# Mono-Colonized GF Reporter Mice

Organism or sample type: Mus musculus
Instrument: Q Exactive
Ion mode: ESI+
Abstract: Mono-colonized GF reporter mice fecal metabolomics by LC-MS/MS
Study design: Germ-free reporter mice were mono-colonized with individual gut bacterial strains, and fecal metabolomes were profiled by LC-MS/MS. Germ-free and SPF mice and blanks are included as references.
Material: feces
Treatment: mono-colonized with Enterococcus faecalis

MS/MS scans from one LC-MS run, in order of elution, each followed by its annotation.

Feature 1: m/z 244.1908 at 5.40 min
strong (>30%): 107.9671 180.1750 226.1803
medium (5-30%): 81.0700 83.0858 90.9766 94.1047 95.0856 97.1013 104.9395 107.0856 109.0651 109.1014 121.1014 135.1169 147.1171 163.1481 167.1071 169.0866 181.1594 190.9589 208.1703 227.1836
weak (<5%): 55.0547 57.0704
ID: C13H26NO3+; most likely C13H25NO3 as [M+H]+. No structure assigned.
Structure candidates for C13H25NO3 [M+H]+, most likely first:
13-amino-13-oxotridecanoic acid, NC(=O)CCCCCCCCCCCC(=O)O (in silico) (0.13)
N-Undecanoylglycine, CCCCCCCCCCC(=O)NCC(=O)O (0.05)
something else (0.82)
Peak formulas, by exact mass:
55.0547 C4H7+
57.0704 C4H9+
81.0700 C6H9+
83.0858 C6H11+
95.0856 C7H11+
97.1013 C7H13+
107.0856 C8H11+
109.0651 C7H9O+
109.1014 C8H13+
121.1014 C9H13+
135.1169 C10H15+
147.1171 C11H15+ (C2H11NO3 lost)
163.1481 C12H19+ (CH7NO3 lost)
167.1071 C10H15O2+ (C3H11NO lost)
180.1750 C12H22N+ (CH2O2 + H2O lost)
181.1594 C12H21O+ (CH5NO2 lost)
208.1703 C13H22NO+ (2 H2O lost)
226.1803 C13H24NO2+ (H2O lost)

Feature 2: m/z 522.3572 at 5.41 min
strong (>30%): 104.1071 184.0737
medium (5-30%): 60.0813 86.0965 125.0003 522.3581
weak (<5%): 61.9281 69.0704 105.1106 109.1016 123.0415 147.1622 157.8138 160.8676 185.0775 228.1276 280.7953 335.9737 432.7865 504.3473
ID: LPC 18:1, C26H52NO7P, [M+H]+; lysophosphatidylcholine by its class-specific fragments.
Peak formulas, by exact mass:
60.0813 C3H10N+
86.0965 C5H12N+
104.1071 C5H14NO+
125.0003 C2H6O4P+
184.0737 C5H15NO4P+
522.3581 C26H53NO7P+ precursor

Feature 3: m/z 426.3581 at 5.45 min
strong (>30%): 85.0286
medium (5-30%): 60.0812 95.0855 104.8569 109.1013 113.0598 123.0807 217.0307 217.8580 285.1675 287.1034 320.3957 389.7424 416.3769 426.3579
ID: The ion is C25H48NO4+.
Peak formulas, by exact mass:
60.0812 C3H10N+
85.0286 C4H5O2+
95.0855 C7H11+
109.1013 C8H13+
113.0598 C6H9O2+
123.0807 C8H11O+
426.3579 C25H48NO4+ precursor

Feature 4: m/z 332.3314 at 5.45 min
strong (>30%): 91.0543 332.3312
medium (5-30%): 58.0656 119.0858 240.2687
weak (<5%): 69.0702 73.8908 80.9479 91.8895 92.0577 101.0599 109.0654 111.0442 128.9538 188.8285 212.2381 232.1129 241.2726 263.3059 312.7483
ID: Benzyl-dimethyl-tetradecylammonium, CCCCCCCCCCCCCC[N+](C)(C)Cc1ccccc1 or a close isomer (C23H42N, [M]+). Likely class: Benzene and substituted derivatives.
Structure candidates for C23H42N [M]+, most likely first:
Benzyl-dimethyl-tetradecylammonium, CCCCCCCCCCCCCC[N+](C)(C)Cc1ccccc1 (0.96)
something else (0.04)
Peak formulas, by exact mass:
58.0656 C3H8N+
91.0543 C7H7+
119.0858 C9H11+
240.2687 C16H34N+ (C7H8 lost)
332.3312 C23H42N+ precursor

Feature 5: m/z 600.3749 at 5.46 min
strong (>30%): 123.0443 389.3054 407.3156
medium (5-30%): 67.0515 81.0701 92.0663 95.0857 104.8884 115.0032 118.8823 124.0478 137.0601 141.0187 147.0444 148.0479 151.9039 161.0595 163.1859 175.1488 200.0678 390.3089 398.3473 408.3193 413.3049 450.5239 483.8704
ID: C31H54NO10+; most likely C31H50O10 as [M+NH4]+. No structure assigned.
Peak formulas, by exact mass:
81.0701 C6H9+
95.0857 C7H11+
115.0032 C4H3O4+
123.0443 C7H7O2+
137.0601 C8H9O2+
141.0187 C6H5O4+
147.0444 C9H7O2+
161.0595 C10H9O2+
175.1488 C13H19+
389.3054 C25H41O3+
407.3156 C25H43O4+

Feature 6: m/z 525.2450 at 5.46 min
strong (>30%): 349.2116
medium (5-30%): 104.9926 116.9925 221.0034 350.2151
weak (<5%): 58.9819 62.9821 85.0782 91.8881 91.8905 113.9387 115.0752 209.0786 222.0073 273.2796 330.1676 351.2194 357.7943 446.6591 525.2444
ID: No confident match or formula.

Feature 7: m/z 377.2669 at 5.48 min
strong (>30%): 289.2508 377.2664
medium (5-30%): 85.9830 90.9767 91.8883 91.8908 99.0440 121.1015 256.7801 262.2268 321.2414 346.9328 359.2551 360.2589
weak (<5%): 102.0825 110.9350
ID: The ion is C21H38NaO4+.
Structure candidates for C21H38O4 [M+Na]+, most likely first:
Rioprostil, CCCCC(C)(O)CC=CC1C(O)CC(=O)C1CCCCCCCO (0.36)
Prostaglandin F2-alpha Alcohol methyl ether, CCCCCC(O)C=CC1C(O)CC(O)C1CC=CCCCCOC (0.04)
something else (0.60)
Peak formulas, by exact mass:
99.0440 C5H7O2+
121.1015 C9H13+
289.2508 C18H34NaO+ (C3H4O3 lost)
359.2551 C21H36NaO3+ (H2O lost)
377.2664 C21H38NaO4+ precursor

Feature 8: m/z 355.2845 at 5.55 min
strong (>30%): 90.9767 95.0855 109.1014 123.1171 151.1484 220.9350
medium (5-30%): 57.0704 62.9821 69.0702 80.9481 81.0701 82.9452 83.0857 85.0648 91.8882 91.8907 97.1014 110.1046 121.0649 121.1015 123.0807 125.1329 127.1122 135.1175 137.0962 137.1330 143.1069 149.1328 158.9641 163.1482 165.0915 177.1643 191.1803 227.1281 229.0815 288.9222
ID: C21H39O4+; most likely C21H38O4 as [M+H]+. No structure assigned.
Peak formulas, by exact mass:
57.0704 C4H9+
69.0702 C5H9+
81.0701 C6H9+
83.0857 C6H11+
85.0648 C5H9O+
95.0855 C7H11+
97.1014 C7H13+
109.1014 C8H13+
121.0649 C8H9O+
121.1015 C9H13+
123.0807 C8H11O+
123.1171 C9H15+
125.1329 C9H17+
127.1122 C8H15O+
135.1175 C10H15+
137.0962 C9H13O+
137.1330 C10H17+
143.1069 C8H15O2+
149.1328 C11H17+
151.1484 C11H19+
163.1482 C12H19+
165.0915 C10H13O2+
177.1643 C13H21+
191.1803 C14H23+
227.1281 C12H19O4+

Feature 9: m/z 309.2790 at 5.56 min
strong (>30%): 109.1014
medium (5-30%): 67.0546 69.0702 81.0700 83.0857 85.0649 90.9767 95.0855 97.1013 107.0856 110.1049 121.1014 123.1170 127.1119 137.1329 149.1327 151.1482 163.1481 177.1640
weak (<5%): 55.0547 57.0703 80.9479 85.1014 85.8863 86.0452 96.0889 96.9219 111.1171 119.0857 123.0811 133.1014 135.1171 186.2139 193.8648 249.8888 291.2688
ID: The ion is C20H37O2+.
Peak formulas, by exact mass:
57.0703 C4H9+
67.0546 C5H7+
69.0702 C5H9+
81.0700 C6H9+
83.0857 C6H11+
85.0649 C5H9O+
95.0855 C7H11+
97.1013 C7H13+
107.0856 C8H11+
109.1014 C8H13+
111.1171 C8H15+
121.1014 C9H13+
123.1170 C9H15+
127.1119 C8H15O+
137.1329 C10H17+
149.1327 C11H17+
151.1482 C11H19+
163.1481 C12H19+
177.1640 C13H21+

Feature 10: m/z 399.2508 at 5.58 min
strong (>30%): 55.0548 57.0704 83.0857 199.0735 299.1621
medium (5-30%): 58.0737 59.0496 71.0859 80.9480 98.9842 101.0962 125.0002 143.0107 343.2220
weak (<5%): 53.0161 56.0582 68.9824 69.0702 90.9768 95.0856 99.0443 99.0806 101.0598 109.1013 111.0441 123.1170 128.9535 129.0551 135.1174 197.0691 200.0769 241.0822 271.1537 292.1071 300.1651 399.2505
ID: C18H39O7P, seen as [M+H]+; assigned to Tri(butoxyethyl)phosphate, CCCCOCCOP(=O)(OCCOCCCC)OCCOCCCC. Likely class: Organic phosphoric acids and derivatives.
Structure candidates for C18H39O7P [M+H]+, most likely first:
Tri(butoxyethyl)phosphate, CCCCOCCOP(=O)(OCCOCCCC)OCCOCCCC (0.95)
something else (0.05)
Peak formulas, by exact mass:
55.0548 C4H7+
57.0704 C4H9+ (*CCCC)
59.0496 C3H7O+
71.0859 C5H11+
83.0857 C6H11+
98.9842 H4O4P+
101.0598 C5H9O2+
101.0962 C6H13O+ (*CCOCCCC)
109.1013 C8H13+
125.0002 C2H6O4P+
143.0107 C2H8O5P+
199.0735 C6H16O5P+
299.1621 C12H28O6P+ (*OP(=O)(OCCOCCCC)OCCOCCCC)
399.2505 C18H40O7P+ precursor

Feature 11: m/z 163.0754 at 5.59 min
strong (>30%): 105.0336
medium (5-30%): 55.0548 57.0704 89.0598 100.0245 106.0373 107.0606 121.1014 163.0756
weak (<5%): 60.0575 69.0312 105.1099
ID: The ion is C10H11O2+. Possibly formed in the source.
Peak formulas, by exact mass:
55.0548 C4H7+
105.0336 C7H5O+ (C3H6O lost)
163.0756 C10H11O2+ precursor

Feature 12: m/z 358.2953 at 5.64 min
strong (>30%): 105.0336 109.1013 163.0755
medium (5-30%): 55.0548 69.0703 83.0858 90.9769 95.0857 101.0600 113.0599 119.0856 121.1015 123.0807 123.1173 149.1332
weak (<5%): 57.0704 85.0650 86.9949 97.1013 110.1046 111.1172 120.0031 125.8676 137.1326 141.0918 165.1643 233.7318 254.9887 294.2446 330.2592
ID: C20H40NO4+; most likely C20H36O4 as [M+NH4]+. No structure assigned.
Peak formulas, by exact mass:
55.0548 C4H7+
69.0703 C5H9+
83.0858 C6H11+
95.0857 C7H11+
101.0600 C5H9O2+
105.0336 C7H5O+
109.1013 C8H13+
111.1172 C8H15+
113.0599 C6H9O2+
119.0856 C9H11+
121.1015 C9H13+
123.0807 C8H11O+
123.1173 C9H15+
149.1332 C11H17+
163.0755 C10H11O2+
165.1643 C12H21+

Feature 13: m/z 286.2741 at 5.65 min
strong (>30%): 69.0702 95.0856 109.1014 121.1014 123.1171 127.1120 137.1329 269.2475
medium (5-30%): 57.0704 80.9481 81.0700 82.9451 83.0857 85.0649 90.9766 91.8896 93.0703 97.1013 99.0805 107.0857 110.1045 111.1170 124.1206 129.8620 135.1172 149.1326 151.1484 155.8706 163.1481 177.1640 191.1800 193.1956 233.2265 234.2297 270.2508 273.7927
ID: C17H36NO2+; most likely C17H32O2 as [M+NH4]+. No structure assigned.
Peak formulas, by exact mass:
57.0704 C4H9+
69.0702 C5H9+
81.0700 C6H9+
83.0857 C6H11+
85.0649 C5H9O+
93.0703 C7H9+
95.0856 C7H11+
97.1013 C7H13+
99.0805 C6H11O+
107.0857 C8H11+
109.1014 C8H13+
111.1170 C8H15+
121.1014 C9H13+
123.1171 C9H15+
127.1120 C8H15O+
135.1172 C10H15+
137.1329 C10H17+
149.1326 C11H17+
151.1484 C11H19+
191.1800 C14H23+ (C3H13NO2 lost)
193.1956 C14H25+ (C3H11NO2 lost)
233.2265 C17H29+ (2 H2O + NH3 lost)
269.2475 C17H33O2+ (NH3 lost)

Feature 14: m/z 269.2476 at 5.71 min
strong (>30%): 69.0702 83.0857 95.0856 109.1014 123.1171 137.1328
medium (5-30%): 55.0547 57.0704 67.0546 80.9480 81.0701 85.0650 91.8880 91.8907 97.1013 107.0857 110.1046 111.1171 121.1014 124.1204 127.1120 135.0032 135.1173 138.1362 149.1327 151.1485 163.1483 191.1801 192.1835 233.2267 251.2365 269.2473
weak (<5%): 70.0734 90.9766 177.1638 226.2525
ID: The ion is C17H33O2+.
Peak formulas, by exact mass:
55.0547 C4H7+
57.0704 C4H9+
67.0546 C5H7+
69.0702 C5H9+
81.0701 C6H9+
83.0857 C6H11+
85.0650 C5H9O+
95.0856 C7H11+
97.1013 C7H13+
107.0857 C8H11+
109.1014 C8H13+
111.1171 C8H15+
121.1014 C9H13+
123.1171 C9H15+
127.1120 C8H15O+
135.1173 C10H15+
137.1328 C10H17+
151.1485 C11H19+
191.1801 C14H23+ (C3H10O2 lost)
233.2267 C17H29+ (2 H2O lost)
251.2365 C17H31O+ (H2O lost)
269.2473 C17H33O2+ precursor

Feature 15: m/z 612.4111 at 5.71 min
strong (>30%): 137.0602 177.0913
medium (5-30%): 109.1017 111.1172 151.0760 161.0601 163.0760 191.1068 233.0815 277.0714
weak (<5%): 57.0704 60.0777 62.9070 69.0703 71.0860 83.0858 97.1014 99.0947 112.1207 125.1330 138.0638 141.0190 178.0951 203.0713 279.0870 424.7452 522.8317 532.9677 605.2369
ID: C33H58NO9+; most likely C33H54O9 as [M+NH4]+. No structure assigned.
Peak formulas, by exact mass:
57.0704 C4H9+
69.0703 C5H9+
109.1017 C8H13+
111.1172 C8H15+
125.1330 C9H17+
137.0602 C8H9O2+
141.0190 C6H5O4+
151.0760 C9H11O2+
161.0601 C10H9O2+
163.0760 C10H11O2+
177.0913 C11H13O2+
191.1068 C12H15O2+
233.0815 C13H13O4+
277.0714 C14H13O6+
279.0870 C14H15O6+

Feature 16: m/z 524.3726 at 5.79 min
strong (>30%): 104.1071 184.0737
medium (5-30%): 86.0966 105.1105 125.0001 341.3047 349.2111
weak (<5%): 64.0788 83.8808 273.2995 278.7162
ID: Fragments are those of a lysophosphatidylcholine. Mass fits LPC 18:0, C26H54NO7P, as [M+H]+. The spectrum gives chain length, not branching or attachment site.
Peak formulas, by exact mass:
86.0966 C5H12N+
104.1071 C5H14NO+
125.0001 C2H6O4P+
184.0737 C5H15NO4P+
341.3047 C21H41O3+

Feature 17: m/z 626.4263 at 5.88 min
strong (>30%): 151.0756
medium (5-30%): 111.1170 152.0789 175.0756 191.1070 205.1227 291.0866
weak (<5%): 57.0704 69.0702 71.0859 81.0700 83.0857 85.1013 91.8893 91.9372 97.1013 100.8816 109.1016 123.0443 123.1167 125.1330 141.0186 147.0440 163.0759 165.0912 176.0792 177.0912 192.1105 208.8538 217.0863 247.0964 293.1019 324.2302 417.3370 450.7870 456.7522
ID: C34H60NO9+; most likely C34H56O9 as [M+NH4]+. No structure assigned. Likely class: Prenol lipids.
Peak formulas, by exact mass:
69.0702 C5H9+
111.1170 C8H15+
123.0443 C7H7O2+
141.0186 C6H5O4+
151.0756 C9H11O2+
175.0756 C11H11O2+
177.0912 C11H13O2+
191.1070 C12H15O2+
205.1227 C13H17O2+
217.0863 C13H13O3+
247.0964 C14H15O4+
291.0866 C15H15O6+
417.3370 C27H45O3+

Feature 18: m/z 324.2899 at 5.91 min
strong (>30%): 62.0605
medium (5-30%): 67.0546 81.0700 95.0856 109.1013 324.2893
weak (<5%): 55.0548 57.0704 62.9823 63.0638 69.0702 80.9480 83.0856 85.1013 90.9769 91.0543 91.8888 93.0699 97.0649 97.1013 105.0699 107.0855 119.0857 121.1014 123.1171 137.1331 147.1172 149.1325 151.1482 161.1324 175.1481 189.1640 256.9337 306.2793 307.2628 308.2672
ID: [M+H]+ of NAE 18:2, C20H37NO2.
Peak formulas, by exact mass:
62.0605 C2H8NO+
67.0546 C5H7+
81.0700 C6H9+
95.0856 C7H11+
109.1013 C8H13+
324.2893 C20H38NO2+ precursor
